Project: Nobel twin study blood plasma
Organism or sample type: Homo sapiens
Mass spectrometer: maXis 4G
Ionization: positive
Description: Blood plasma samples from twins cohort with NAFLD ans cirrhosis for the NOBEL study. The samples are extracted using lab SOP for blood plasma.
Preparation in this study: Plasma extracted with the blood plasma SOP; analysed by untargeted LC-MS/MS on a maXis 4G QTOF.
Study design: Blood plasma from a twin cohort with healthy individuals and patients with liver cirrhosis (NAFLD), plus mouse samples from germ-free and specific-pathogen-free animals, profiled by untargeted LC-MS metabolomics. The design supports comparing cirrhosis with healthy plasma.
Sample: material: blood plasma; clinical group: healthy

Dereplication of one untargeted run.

dict(spectrum="F1", pepmass=715.5749, z="1+", rt_s=717, mz=[124.9986,184.0734,185.0765,715.5777], y=[460,10000,445,1957], ann=["","C5H15NO4P+","","C40H80N2O6P+ (precursor)"])
-> sphingomyelin; SM 35:2;O2; C40H79N2O6P; [M+H]+. Only the total of carbons and double bonds is known.

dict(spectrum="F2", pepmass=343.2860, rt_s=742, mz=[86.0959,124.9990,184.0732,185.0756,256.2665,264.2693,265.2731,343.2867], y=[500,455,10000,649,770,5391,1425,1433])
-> Unknown.

dict(spectrum="F3", pepmass=764.5236, z="1+", rt_s=755, mz=[124.9989,184.0729,185.0768,623.5018,624.5076,760.5864,760.6468,761.5867,762.5864,764.5269], y=[684,10000,1225,1927,906,1158,596,2047,506,471], ann=["C2H6O4P+","C5H15NO4P+","","C41H67O4+","","","","","","C43H75NO8P+ (precursor)"])
-> Composition C43H75NO8P+; not identified further. Confidence 0.99.

dict(spectrum="F4", pepmass=826.5955, z="1+", rt_s=758, mz=[124.9997,184.0732,185.0754,305.9789,808.5854,809.5871,810.5994,811.6050,826.5945], y=[627,10000,663,465,2942,1365,1421,554,767], ann=["C2H6O4P+","C5H15NO4P+","","","C46H83NO8P+ (loss of H2O)","","","","C46H85NO9P+ (precursor)"])
-> [M+H]+ of PC 38:4;O, C46H84NO9P. Confidence 0.95.

dict(spectrum="F5", pepmass=792.5553, z="1+", rt_s=764, mz=[124.9998,184.0732,185.0767,788.6133,789.6142,792.5483], y=[663,10000,1334,1033,751,714], ann=["C2H6O4P+","C5H15NO4P+","","","","C45H79NO8P+ (precursor)"])
-> Composition C45H79NO8P+; not identified further. Confidence 0.97.

dict(spectrum="F6", pepmass=786.6007, z="1+", rt_s=767, mz=[124.9994,184.0732,185.0755,784.5867,786.6017], y=[540,10000,663,843,3071], ann=["C2H6O4P+","C5H15NO4P+","","","C44H85NO8P+ (precursor)"])
-> Fragments are those of a phosphatidylcholine. Mass fits PC 36:2, C44H84NO8P, as [M+H]+. Only the total of carbons and double bonds is known.

dict(spectrum="F7", pepmass=730.5378, z="1+", rt_s=768, mz=[86.0953,124.9983,184.0732,185.0761,730.5426], y=[451,576,10000,952,2827], ann=["C5H12N+","","C5H15NO4P+","","C40H77NO8P+ (precursor)"])
-> [M+H]+ of PC 32:2, C40H76NO8P (rule-based lipid annotation). Only the total of carbons and double bonds is known.

dict(spectrum="F8", pepmass=780.5540, z="1+", rt_s=776, mz=[124.9998,184.0736,185.0759,780.5543], y=[610,10000,493,3433], ann=["C2H6O4P+","C5H15NO4P+","",""])
-> PC 36:5, C44H78NO8P, [M+H]+; phosphatidylcholine by its class-specific fragments. Sum composition; the individual chains are not resolved.

dict(spectrum="F9", pepmass=834.5988, z="1+", rt_s=779, mz=[124.9999,184.0730,185.0766,812.6100,830.5680,834.6053], y=[637,10000,1105,434,792,1649], ann=["C2H6O4P+","C5H15NO4P+","","","","C48H85NO8P+ (precursor)"])
-> [M+H]+ of PC 40:6, C48H84NO8P. Confidence 0.93.

dict(spectrum="F10", pepmass=729.5905, z="1+", rt_s=782, mz=[86.0964,184.0732,185.0755,542.4963,726.5663,729.5936], y=[449,10000,556,423,949,1417], ann=["C5H12N+","C5H15NO4P+","","","","C41H82N2O6P+ (precursor)"])
-> SM 36:2;O2, C41H81N2O6P, [M+H]+; sphingomyelin by its class-specific fragments.

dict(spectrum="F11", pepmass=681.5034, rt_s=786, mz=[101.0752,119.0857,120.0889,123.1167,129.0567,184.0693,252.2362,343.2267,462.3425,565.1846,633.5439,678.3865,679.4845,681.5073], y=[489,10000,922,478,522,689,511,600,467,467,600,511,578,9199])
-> Not annotated.

dict(spectrum="F12", pepmass=756.5536, z="1+", rt_s=792, mz=[124.9988,184.0735,185.0766,756.5546], y=[482,10000,709,2827], ann=["C2H6O4P+","C5H15NO4P+","","C42H79NO8P+ (precursor)"])
-> Level 3: PC 34:3 | C42H78NO8P | [M+H]+. Only the total of carbons and double bonds is known.
